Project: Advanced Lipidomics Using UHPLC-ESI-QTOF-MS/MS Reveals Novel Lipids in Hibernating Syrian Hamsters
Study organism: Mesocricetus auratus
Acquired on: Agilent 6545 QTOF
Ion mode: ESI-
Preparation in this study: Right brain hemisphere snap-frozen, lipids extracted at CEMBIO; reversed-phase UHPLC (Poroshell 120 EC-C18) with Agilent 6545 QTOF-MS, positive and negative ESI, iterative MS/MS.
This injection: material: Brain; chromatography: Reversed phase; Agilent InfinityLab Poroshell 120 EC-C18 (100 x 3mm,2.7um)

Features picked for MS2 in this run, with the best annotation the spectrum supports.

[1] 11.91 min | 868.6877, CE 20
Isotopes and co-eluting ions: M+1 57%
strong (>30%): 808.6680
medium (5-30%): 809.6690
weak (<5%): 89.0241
Likely formula C48H91NO8 ([M+CH3COO]-, ion C50H94NO10-). Confidence 0.94.
Assigned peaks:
- 808.6680 = C48H90NO8-

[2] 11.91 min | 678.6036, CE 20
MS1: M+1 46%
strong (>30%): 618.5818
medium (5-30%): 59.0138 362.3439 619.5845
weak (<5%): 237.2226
Ion formula C42H80NO5-; adduct and structure open. Likely class: Sphingolipids. Confidence 1.00.
Assigned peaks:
- 59.0138 = C2H3O2-
- 618.5818 = C40H76NO3-

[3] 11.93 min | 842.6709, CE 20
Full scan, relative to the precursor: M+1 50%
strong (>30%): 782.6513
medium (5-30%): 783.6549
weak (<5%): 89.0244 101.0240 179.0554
[M+CH3COO]- of HexCer 40:1;O2, C46H89NO8. Confidence 0.99.
Assigned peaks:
- 89.0244 = C3H5O3-
- 782.6513 = C46H88NO8-

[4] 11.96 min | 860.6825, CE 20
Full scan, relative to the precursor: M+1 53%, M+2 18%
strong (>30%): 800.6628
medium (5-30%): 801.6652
[M+CH3COO]- of HexCer 40:0;O3, C46H91NO9. Confidence 0.90.
Assigned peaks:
- 800.6628 = C46H90NO9-

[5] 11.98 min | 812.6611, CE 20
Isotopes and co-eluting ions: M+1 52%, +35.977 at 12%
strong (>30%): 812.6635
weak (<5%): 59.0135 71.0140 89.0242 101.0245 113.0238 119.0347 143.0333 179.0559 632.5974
Ion formula C47H90NO9-; adduct and structure open. Confidence 0.92.
Assigned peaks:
- 59.0135 = C2H3O2-
- 71.0140 = C3H3O2-
- 89.0242 = C3H5O3-
- 101.0245 = C4H5O3-
- 113.0238 = C5H5O3-
- 119.0347 = C4H7O4-
- 179.0559 = C6H11O6-
- 632.5974 = C41H78NO3-
- 812.6635 = precursor

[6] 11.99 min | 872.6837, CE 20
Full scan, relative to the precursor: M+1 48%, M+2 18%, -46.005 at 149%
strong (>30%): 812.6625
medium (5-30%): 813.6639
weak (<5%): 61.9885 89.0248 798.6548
Ion formula C49H94NO11-; adduct and structure open. Confidence 0.96.
Assigned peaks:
- 812.6625 = C47H90NO9-

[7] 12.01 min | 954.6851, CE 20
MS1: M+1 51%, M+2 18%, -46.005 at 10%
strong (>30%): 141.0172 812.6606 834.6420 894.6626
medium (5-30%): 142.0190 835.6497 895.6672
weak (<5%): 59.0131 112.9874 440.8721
Ion formula C51H97NNaO13-; adduct and structure open. This ion alone may not settle the call. Confidence 0.94.
Assigned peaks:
- 59.0131 = C2H3O2-
- 112.9874 = C4HO4-
- 141.0172 = C4H6NaO4-
- 835.6497 = C46H91O12-
- 894.6626 = C49H93NNaO11-

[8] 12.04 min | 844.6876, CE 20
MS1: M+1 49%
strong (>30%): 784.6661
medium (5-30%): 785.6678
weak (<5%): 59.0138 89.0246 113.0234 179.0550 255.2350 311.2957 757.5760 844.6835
Likely formula C46H91NO8 ([M+CH3COO]-, ion C48H94NO10-). Likely class: Sphingolipids. Confidence 1.00.
Assigned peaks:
- 179.0550 = C6H11O6-
- 784.6661 = C46H90NO8-
- 844.6835 = precursor

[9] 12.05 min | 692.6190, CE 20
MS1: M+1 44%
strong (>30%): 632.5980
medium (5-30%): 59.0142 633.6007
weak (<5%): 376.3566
[M+CH3COO]- of Cer 41:2;O2, C41H79NO3. Confidence 0.94.
Assigned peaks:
- 59.0142 = C2H3O2-
- 376.3566 = C25H46NO-
- 632.5980 = C41H78NO3-

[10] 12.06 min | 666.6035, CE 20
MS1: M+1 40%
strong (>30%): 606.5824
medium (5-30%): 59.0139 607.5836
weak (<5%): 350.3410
Ion formula C41H80NO5-; adduct and structure open. Likely class: Sphingolipids. Confidence 0.99.
Assigned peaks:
- 59.0139 = C2H3O2-
- 606.5824 = C39H76NO3-

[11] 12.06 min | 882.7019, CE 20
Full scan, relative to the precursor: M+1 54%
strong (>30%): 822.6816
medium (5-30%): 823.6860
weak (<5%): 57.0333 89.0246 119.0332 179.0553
[M+CH3COO]- of HexCer 43:2;O2, C49H93NO8. Confidence 1.00.
Assigned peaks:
- 822.6816 = C49H92NO8-

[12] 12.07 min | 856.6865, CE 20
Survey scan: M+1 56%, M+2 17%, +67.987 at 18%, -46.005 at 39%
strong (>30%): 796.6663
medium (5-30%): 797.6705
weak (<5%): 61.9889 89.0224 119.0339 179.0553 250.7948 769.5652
Ion formula C49H94NO10-; adduct and structure open. Likely class: Sphingolipids. Confidence 1.00.
Assigned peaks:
- 796.6663 = C47H90NO8-
